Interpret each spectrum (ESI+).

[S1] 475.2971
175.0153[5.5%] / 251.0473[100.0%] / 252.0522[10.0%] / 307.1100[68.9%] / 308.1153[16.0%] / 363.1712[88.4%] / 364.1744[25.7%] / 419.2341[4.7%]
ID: Main product ions: 419.2341 C24H36O4P+, 363.1712 C20H28O4P+, 307.1100 C16H20O4P+, 251.0473 C12H12O4P+, 175.0153 C6H8O4P+. Ion C28H44O4P+, likely [M+H]+ of C28H43O4P; structure open. Likely class: Organic phosphoric acids and derivatives. RT = 8.4 min.
Candidates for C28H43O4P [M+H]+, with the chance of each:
bis(2,4-ditert-butylphenyl) hydrogen phosphate, CC(C)(C)c1ccc(OP(=O)(O)Oc2ccc(C(C)(C)C)cc2C(C)(C)C)c(C(C)(C)C)c1, p=0.30
bis(2,6-ditert-butylphenyl) hydrogen phosphate, CC(C)(C)c1cccc(C(C)(C)C)c1OP(=O)(O)Oc1c(C(C)(C)C)cccc1C(C)(C)C, p=0.07
CC(C)(C)CC(C)(C)c1ccc(OP(=O)(O)Oc2ccc(C(C)(C)CC(C)(C)C)cc2)cc1, p=0.04
bis(3,5-ditert-butylphenyl) hydrogen phosphate, CC(C)(C)c1cc(OP(=O)(O)Oc2cc(C(C)(C)C)cc(C(C)(C)C)c2)cc(C(C)(C)C)c1, p=0.03
not listed, p=0.56

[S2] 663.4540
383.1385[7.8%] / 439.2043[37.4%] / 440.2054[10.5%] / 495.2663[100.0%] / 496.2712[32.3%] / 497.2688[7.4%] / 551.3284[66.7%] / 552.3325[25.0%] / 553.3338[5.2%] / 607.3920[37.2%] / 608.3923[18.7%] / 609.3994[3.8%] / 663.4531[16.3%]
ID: Assigned ions: 551.3284 C34H48O4P+, 495.2663 C30H40O4P+. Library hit: Tris(2,4-di-tert-butylphenyl)phosphate; C42H63O4P; [M+H]+; CC(C)(C)c1ccc(OP(=O)(Oc2ccc(C(C)(C)C)cc2C(C)(C)C)Oc2ccc(C(C)(C)C)cc2C(C)(C)C)c(C(C)(C)C)c1. Belongs to Organic acids and derivatives > Organic phosphoric acids and derivatives. RT = 11.9 min

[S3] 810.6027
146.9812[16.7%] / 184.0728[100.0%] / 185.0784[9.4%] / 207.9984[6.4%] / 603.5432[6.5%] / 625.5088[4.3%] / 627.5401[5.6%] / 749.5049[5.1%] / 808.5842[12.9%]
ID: Ion C46H85NO8P+, likely [M+H]+ of C46H84NO8P; structure open. Likely class: Glycerophospholipids. RT = 8.6 min

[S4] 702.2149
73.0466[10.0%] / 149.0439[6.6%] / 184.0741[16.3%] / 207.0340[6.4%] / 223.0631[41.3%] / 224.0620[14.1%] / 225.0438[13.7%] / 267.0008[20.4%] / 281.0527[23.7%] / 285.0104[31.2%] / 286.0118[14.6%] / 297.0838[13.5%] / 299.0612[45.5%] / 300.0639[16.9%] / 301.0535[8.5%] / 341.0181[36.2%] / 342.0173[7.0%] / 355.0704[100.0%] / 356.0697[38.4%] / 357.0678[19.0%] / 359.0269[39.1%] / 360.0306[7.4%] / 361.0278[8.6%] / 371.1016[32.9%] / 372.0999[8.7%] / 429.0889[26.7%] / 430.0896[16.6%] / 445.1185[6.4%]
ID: No annotation. RT = 10.1 min

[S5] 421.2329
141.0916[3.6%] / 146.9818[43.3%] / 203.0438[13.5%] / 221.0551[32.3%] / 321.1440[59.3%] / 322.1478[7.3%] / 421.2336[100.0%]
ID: Fragment formulas: 321.1440 C12H27NaO6P+, 221.0551 C6H15NaO5P+, 146.9818 C2H5NaO4P+. Ion C18H39NaO7P+, likely [M+Na]+ of C18H39O7P; structure open. Likely class: Organic phosphoric acids and derivatives. RT = 7.4 min.
Candidates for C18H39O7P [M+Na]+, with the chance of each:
Tri(butoxyethyl)phosphate, CCCCOCCOP(=O)(OCCOCCCC)OCCOCCCC, p=0.17
not listed, p=0.83

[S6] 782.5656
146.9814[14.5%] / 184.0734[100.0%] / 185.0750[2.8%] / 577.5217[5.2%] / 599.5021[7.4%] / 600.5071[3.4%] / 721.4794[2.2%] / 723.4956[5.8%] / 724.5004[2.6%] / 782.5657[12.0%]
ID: Assigned ions: 723.4956 C39H73NaO8P+, 146.9814 C2H5NaO4P+. Ion formula C42H82NNaO8P+; adduct and structure open. Likely class: Glycerophospholipids. RT = 8.7 min

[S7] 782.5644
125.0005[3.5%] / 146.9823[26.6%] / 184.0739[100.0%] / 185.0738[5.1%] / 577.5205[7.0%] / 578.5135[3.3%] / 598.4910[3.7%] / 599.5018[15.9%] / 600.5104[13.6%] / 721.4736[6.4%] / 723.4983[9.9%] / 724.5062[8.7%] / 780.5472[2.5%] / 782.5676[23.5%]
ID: Assigned ions: 577.5205 C37H69O4+, 146.9823 C2H5NaO4P+. Ion formula C42H82NNaO8P+; adduct and structure open. Likely class: Glycerophospholipids. RT = 8.2 min

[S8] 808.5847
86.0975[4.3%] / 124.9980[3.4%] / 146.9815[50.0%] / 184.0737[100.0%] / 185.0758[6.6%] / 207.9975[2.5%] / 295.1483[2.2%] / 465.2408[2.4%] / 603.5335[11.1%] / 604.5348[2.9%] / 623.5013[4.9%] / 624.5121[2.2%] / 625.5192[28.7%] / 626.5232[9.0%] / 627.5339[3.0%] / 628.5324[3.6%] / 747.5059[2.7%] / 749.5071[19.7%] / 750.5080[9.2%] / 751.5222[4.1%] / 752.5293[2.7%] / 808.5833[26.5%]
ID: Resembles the [M+Na]+ spectrum of PC 36:1 (m/z 810.5983); the precursor differs by -H2. So [M+Na]+ of C44H84NO8P. The scaffold is a hypothesis. RT = 9.3 min

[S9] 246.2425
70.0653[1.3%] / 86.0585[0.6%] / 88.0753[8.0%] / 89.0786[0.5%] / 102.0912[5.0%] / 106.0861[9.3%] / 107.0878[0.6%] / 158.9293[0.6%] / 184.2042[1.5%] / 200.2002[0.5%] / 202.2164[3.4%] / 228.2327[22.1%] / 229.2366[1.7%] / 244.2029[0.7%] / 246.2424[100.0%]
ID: Fragments: 228.2327 C14H30NO+, 202.2164 C12H28NO+. Ion formula C14H32NO2+; adduct and structure open. Likely class: Fatty Acyls. RT = 5.1 min

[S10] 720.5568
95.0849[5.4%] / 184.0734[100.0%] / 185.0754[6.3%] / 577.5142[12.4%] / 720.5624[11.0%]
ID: Fragments: 184.0734 C5H15NO4P+, 95.0849 C7H11+. [M+H]+ of PC 31:0, C39H78NO8P. RT = 9.1 min

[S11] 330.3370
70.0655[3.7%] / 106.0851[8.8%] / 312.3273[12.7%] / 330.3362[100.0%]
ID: Fragments: 312.3273 C20H42NO+, 70.0655 C4H8N+. Ion formula C20H44NO2+; adduct and structure open. RT = 7.2 min.
Candidates, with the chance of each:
Methyl nonadecanoate, CCCCCCCCCCCCCCCCCCC(=O)OC as [M+NH4]+, p=0.04
ethyl stearate, CCCCCCCCCCCCCCCCCC(=O)OCC as [M+NH4]+, p=0.04
1-amino-3,7,11,15-tetramethylhexadecane-2,3-diol, CC(C)CCCC(C)CCCC(C)CCCC(C)(O)C(O)CN as [M+H]+, p=0.03
not listed, p=0.89

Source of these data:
Mass spectrometer: maXis
Sample: blank or medium control
Material: food
Method: C18 RP-UPLC, Bruker maXis Impact QTOF
Extract: ethanol
Project: ONR - Human Diet - QTOF
Keywords: food
